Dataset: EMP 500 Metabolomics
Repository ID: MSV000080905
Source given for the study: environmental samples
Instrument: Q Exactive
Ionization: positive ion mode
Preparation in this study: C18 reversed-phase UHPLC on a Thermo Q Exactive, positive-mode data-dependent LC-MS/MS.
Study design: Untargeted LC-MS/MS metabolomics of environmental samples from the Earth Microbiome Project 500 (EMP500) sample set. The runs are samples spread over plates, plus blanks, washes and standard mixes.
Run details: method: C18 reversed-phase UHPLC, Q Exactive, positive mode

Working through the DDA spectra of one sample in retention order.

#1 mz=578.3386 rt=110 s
50-100%: [89.0598 [C4H9O2+]	111.0441 [C6H7O2+]	133.0860 [C6H13O3+]	199.0965 [C10H15O4+]]
15-50%: [70.0655	73.0287 [C3H5O2+]	81.0336 [C5H5O+]	86.0965	87.0442 [C4H7O2+]	95.0491 [C6H7O+]	137.0599 [C8H9O2+]	155.0703 [C8H11O3+]	243.1227 [C12H19O5+]]
0-15%: [72.0811	83.0492 [C5H7O+]	99.0442 [C5H7O2+]	109.0649 [C7H9O+]	113.0597 [C6H9O2+]	120.0807	136.0759	151.0964 [C6H15O4+]	561.3140 [C24H49O14+ (NH3 lost)]]
Annotation: Likely formula C24H48O14 ([M+NH4]+, ion C24H52NO14+). Estimated probability 0.92.

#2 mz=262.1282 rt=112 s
50-100%: [184.0968 [C9H14NO3+ (C2H6O3 lost)]	198.1124 [C10H16NO3+ (CH2O2 + H2O lost)]]
15-50%: [72.0810 [C4H10N+]	85.0284 [C4H5O2+]	86.0965 [C5H12N+]]
0-15%: [69.0702 [C5H9+]	84.0809	85.0648	114.0549	117.0545	130.0499 [C5H8NO3+]	130.0862 [C6H12NO2+]	132.1020 [C6H14NO2+]	142.0499 [C6H8NO3+]	144.0658	156.1019	185.1002	199.1158	212.0916 [C10H14NO4+ (CH6O2 lost)]	216.1231 [C10H18NO4+ (CH2O2 lost)]	230.1023	244.1179 [C11H18NO5+ (H2O lost)]]
Annotation: Likely formula C11H19NO6 ([M+H]+, ion C11H20NO6+). Estimated probability 1.00.

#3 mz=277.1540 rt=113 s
50-100%: [84.0809 [C5H10N+]	131.0492 [C9H7O+]	137.1073 [C8H13N2+]	138.0914 [C8H12NO+]]
15-50%: [86.0965 [C5H12N+]	120.0808 [C8H10N+]	124.0757 [C7H10NO+]	141.1022 [C7H13N2O+]	277.1547 [C15H21N2O3+ (precursor)]]
0-15%: [67.0545 [C5H7+]	69.0703 [C5H9+]	70.0655 [C4H8N+]	72.0811 [C4H10N+]	83.0491 [C5H7O+]	88.0393 [C3H6NO2+]	97.0647 [C6H9O+]	116.0704 [C5H10NO2+]	118.0860 [C5H12NO2+]	135.0916 [C8H11N2+]	166.0863 [C9H12NO2+]	207.0762 [C10H11N2O3+ (C5H10 lost)]	259.1442 [C15H19N2O2+ (H2O lost)]]
Annotation: Likely formula C15H20N2O3 ([M+H]+, ion C15H21N2O3+). Estimated probability 0.87.

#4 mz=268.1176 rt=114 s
50-100%: [74.0603 [C3H8NO+]	102.0550 [C4H8NO2+]	120.0657 [C4H10NO3+]	120.0806 [C8H10N+]]
15-50%: [56.0499 [C3H6N+]	116.0706 [C5H10NO2+]	121.0646 [C8H9O+]	166.0862 [C9H12NO2+]	204.1019 [C12H14NO2+ (CH2O2 + H2O lost)]	222.1125 [C12H16NO3+ (CH2O2 lost)]	250.1074 [C13H16NO4+ (H2O lost)]]
0-15%: [59.0495 [C3H7O+]	70.0654 [C4H8N+]	84.0445 [C4H6NO+]	84.0809 [C5H10N+]	86.0964 [C5H12N+]	89.0597 [C4H9O2+]	91.0541 [C7H7+]	103.0536 [C8H7+]	129.1022	146.0601 [C9H8NO+]	268.1181 [C13H18NO5+ (precursor)]]
Annotation: Likely formula C13H17NO5 ([M+H]+, ion C13H18NO5+). Estimated probability 0.98.
Ranked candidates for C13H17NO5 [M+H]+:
CC(O)C(NC(=O)C(O)Cc1ccccc1)C(=O)O (in silico) 0.23
not listed 0.77

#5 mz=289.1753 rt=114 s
50-100%: [72.0810 [C4H10N+]	144.1019 [C7H14NO2+]	172.1332 [C9H18NO2+]]
15-50%: [86.0965 [C5H12N+]	118.0862 [C5H12NO2+]	168.1384 [C10H18NO+]	186.1488 [C10H20NO2+]	244.1080]
0-15%: [70.0654 [C4H8N+]	81.0699 [C6H9+]	84.0809 [C5H10N+]	102.0914 [C5H12NO+]	106.0498 [C3H8NO3+]	112.0754 [C6H10NO+]	120.0807 [C8H10N+]	123.1167 [C9H15+]	142.1229 [C8H16NO+]	172.0973 [C8H14NO3+]	196.1332 [C11H18NO2+ (C2H7NO3 lost)]	200.1278 [C10H18NO3+ (C3H7NO2 lost)]	202.1075 [C9H16NO4+ (C4H9NO lost)]	214.1442 [C11H20NO3+ (C2H5NO2 lost)]]
Annotation: Likely formula C13H24N2O5 ([M+H]+, ion C13H25N2O5+). Estimated probability 0.99.
